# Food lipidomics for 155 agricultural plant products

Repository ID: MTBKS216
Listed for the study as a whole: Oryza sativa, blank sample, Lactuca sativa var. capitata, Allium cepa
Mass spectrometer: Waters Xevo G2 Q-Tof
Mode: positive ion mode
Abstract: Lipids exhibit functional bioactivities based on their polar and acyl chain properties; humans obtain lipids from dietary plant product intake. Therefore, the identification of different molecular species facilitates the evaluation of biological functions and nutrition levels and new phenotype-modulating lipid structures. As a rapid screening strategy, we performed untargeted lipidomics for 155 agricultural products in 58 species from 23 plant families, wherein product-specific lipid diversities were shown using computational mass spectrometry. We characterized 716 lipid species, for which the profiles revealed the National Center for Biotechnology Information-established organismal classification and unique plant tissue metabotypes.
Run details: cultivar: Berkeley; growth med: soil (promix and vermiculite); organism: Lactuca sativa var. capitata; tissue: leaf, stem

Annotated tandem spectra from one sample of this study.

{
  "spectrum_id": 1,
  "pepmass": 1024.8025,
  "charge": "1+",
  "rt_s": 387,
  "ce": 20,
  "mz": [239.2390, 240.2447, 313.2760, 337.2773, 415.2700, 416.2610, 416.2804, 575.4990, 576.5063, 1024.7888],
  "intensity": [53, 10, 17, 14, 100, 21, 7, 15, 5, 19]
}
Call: The ion is C59H110NO12+.
Peaks:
239.2390 C16H31O+
415.2700 C22H39O7+
416.2804 C25H38NO4+
575.4990 C37H67O4+

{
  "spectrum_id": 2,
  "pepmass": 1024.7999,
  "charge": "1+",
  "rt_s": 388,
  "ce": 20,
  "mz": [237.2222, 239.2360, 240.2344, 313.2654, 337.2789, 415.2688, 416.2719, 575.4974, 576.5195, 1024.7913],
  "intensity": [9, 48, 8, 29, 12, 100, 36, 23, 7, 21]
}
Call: Likely formula C59H106O12 ([M+NH4]+, ion C59H110NO12+).
Ranked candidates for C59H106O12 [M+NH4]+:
CCCCCC=CCC=CCCCCCCCC(=O)OCC(COC1OC(C(=O)O)C(O)C(O)C1OC(=O)CCCCCCCCCCCCCCC)OC(=O)CCCCCCCCCCCCCCC: 50%
CCCCCC=CCC=CCCCCCCCC(=O)OC(COC(=O)CCCCCCCCCCCCCCC)COC1OC(C(=O)O)C(O)C(O)C1OC(=O)CCCCCCCCCCCCCCC (in silico): 3%
not listed: 47%
Peaks:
237.2222 C16H29O+
239.2360 C16H31O+
240.2344 C15H30NO+
415.2688 C22H39O7+
575.4974 C37H67O4+
576.5195 C33H70NO6+
1024.7913 C59H110NO12+ precursor

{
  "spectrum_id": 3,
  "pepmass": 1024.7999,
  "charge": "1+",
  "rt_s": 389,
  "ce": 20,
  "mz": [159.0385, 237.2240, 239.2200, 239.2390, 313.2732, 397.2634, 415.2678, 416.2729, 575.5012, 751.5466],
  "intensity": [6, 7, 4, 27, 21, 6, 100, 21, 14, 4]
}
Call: Likely formula C59H106O12 ([M+NH4]+, ion C59H110NO12+).
Ranked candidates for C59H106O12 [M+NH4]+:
CCCCCC=CCC=CCCCCCCCC(=O)OCC(COC1OC(C(=O)O)C(O)C(O)C1OC(=O)CCCCCCCCCCCCCCC)OC(=O)CCCCCCCCCCCCCCC: 50%
CCCCCC=CCC=CCCCCCCCC(=O)OC(COC(=O)CCCCCCCCCCCCCCC)COC1OC(C(=O)O)C(O)C(O)C1OC(=O)CCCCCCCCCCCCCCC (in silico): 3%
not listed: 47%
Peaks:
237.2240 C16H29O+
239.2390 C16H31O+
313.2732 C19H37O3+
575.5012 C37H67O4+

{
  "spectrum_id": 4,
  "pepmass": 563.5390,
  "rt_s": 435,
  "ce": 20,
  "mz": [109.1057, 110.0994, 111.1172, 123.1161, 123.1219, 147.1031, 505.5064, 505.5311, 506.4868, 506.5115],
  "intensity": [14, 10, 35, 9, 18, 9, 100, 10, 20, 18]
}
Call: No annotation.

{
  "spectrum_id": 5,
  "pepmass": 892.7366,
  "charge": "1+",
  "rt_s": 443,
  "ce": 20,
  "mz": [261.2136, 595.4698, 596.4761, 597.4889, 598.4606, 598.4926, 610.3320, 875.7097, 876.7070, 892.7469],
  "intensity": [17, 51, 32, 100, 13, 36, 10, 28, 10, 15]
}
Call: Level 3: TG 54:8 | C57H94O6 | [M+NH4]+.
Peaks:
595.4698 C39H63O4+
597.4889 C39H65O4+
875.7097 C57H95O6+
876.7070 C56H94NO6+
892.7469 C57H98NO6+ precursor

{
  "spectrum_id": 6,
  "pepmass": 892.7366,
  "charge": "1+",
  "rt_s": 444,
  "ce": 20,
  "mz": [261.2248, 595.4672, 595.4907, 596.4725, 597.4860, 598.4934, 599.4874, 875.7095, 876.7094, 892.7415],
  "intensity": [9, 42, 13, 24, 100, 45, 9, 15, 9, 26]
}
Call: The ion is C57H98NO6+. Likely class: Glycerolipids.
Peaks:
595.4672 C39H63O4+
595.4907 C36H67O6+
596.4725 C38H62NO4+
597.4860 C39H65O4+
875.7095 C57H95O6+
876.7094 C56H94NO6+
892.7415 C57H98NO6+ precursor

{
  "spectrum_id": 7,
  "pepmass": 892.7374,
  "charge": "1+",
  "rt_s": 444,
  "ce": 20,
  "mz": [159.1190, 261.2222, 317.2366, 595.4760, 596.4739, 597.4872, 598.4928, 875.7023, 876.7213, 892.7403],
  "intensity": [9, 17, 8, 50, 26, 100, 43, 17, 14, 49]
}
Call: The ion is C57H98NO6+.
Peaks:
261.2222 C18H29O+
595.4760 C39H63O4+
596.4739 C38H62NO4+
597.4872 C39H65O4+
892.7403 C57H98NO6+ precursor

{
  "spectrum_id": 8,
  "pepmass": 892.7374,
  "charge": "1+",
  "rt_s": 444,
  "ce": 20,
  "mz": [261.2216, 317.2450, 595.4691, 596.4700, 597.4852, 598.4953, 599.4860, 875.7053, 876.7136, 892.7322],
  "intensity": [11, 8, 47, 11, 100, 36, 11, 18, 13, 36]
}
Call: triacylglycerol; TG 54:8; C57H94O6; [M+NH4]+.
Peaks:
261.2216 C18H29O+
317.2450 C21H33O2+
595.4691 C39H63O4+
597.4852 C39H65O4+
875.7053 C57H95O6+
876.7136 C56H94NO6+
892.7322 C57H98NO6+ precursor

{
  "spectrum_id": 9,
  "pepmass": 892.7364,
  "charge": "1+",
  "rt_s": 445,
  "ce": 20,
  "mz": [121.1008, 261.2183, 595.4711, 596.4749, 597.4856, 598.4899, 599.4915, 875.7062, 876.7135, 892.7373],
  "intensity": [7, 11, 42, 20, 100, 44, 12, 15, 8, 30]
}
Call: [M+NH4]+ of TG 54:8, C57H94O6 (rule-based lipid annotation).
Peaks:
595.4711 C39H63O4+
597.4856 C39H65O4+
875.7062 C57H95O6+
876.7135 C56H94NO6+
892.7373 C57H98NO6+ precursor

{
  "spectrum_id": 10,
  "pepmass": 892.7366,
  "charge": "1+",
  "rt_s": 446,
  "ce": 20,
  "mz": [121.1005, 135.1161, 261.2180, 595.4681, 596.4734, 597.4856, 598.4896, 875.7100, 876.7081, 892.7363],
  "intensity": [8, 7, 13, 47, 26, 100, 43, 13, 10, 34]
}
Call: The ion is C57H98NO6+.
Peaks:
135.1161 C10H15+
595.4681 C39H63O4+
596.4734 C38H62NO4+
597.4856 C39H65O4+
875.7100 C57H95O6+
876.7081 C56H94NO6+
892.7363 C57H98NO6+ precursor

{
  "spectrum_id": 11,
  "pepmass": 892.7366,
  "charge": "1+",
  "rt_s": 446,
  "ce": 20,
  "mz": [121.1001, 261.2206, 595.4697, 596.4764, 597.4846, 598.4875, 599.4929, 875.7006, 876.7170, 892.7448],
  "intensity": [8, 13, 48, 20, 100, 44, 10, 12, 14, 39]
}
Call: The ion is C57H98NO6+. Likely class: Glycerolipids.
Peaks:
261.2206 C18H29O+
595.4697 C39H63O4+
597.4846 C39H65O4+
892.7448 C57H98NO6+ precursor

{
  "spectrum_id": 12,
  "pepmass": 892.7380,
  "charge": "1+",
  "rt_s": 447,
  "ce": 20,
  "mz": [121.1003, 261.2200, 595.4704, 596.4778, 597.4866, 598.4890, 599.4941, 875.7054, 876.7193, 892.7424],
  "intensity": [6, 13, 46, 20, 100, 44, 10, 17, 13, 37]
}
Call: The ion is C57H98NO6+.
Peaks:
261.2200 C18H29O+
595.4704 C39H63O4+
597.4866 C39H65O4+
875.7054 C57H95O6+
892.7424 C57H98NO6+ precursor

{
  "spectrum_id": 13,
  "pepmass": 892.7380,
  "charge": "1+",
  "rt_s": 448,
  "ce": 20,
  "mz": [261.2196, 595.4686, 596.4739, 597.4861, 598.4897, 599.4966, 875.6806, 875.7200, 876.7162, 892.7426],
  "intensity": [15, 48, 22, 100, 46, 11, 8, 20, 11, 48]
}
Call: The ion is C57H98NO6+.
Peaks:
261.2196 C18H29O+
595.4686 C39H63O4+
597.4861 C39H65O4+
599.4966 C39H67O4+
875.7200 C57H95O6+
876.7162 C56H94NO6+
892.7426 C57H98NO6+ precursor

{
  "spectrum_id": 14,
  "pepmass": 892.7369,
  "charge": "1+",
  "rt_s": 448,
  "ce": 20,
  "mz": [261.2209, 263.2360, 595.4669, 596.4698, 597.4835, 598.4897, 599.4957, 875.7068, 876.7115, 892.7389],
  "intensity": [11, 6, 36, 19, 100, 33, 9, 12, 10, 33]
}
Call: The ion is C57H98NO6+.
Peaks:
261.2209 C18H29O+
263.2360 C18H31O+
595.4669 C39H63O4+
596.4698 C38H62NO4+
597.4835 C39H65O4+
875.7068 C57H95O6+
876.7115 C56H94NO6+
892.7389 C57H98NO6+ precursor

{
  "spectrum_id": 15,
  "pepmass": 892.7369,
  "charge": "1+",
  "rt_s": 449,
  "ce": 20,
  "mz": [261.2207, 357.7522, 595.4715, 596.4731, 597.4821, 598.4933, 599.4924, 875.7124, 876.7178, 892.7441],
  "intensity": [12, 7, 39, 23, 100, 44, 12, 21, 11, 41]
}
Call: The ion is C57H98NO6+.
Peaks:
261.2207 C18H29O+
595.4715 C39H63O4+
596.4731 C38H62NO4+
597.4821 C39H65O4+
875.7124 C57H95O6+
892.7441 C57H98NO6+ precursor

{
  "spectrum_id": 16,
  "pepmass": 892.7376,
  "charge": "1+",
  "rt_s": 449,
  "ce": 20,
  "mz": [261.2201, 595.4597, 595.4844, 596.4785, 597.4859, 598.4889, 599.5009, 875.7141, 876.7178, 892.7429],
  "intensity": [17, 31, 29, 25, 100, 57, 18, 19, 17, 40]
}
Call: The ion is C57H98NO6+. Likely class: Glycerolipids.
Peaks:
261.2201 C18H29O+
597.4859 C39H65O4+
598.4889 C38H64NO4+
599.5009 C39H67O4+
875.7141 C57H95O6+
892.7429 C57H98NO6+ precursor

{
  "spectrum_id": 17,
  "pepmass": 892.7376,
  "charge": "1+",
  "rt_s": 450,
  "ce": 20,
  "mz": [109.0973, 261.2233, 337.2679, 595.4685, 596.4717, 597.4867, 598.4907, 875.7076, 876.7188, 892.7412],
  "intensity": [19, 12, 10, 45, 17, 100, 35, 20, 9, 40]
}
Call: triacylglycerol; TG 54:8; C57H94O6; [M+NH4]+.
Peaks:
261.2233 C18H29O+
595.4685 C39H63O4+
597.4867 C39H65O4+
875.7076 C57H95O6+
892.7412 C57H98NO6+ precursor

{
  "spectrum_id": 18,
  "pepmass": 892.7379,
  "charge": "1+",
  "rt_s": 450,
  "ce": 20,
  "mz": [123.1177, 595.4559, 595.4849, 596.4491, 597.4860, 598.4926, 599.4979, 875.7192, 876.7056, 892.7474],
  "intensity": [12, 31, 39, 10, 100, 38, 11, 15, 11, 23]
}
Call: The ion is C57H98NO6+. Likely class: Glycerolipids.
Peaks:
123.1177 C9H15+
597.4860 C39H65O4+
875.7192 C57H95O6+
876.7056 C56H94NO6+
892.7474 C57H98NO6+ precursor

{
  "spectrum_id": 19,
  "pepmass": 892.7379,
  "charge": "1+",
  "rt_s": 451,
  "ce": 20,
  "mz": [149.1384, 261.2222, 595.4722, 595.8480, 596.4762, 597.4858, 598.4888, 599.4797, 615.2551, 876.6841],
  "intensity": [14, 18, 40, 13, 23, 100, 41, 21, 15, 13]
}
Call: The ion is C57H98NO6+.
Peaks:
261.2222 C18H29O+
595.4722 C39H63O4+
597.4858 C39H65O4+

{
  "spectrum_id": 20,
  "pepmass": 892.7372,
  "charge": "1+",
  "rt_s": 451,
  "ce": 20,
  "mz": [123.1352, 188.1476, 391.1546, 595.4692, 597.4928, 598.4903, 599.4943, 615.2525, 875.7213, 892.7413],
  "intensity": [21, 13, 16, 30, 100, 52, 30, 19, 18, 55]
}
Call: The ion is C57H98NO6+. Likely class: Glycerolipids.
Peaks:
595.4692 C39H63O4+
597.4928 C39H65O4+
875.7213 C57H95O6+
892.7413 C57H98NO6+ precursor
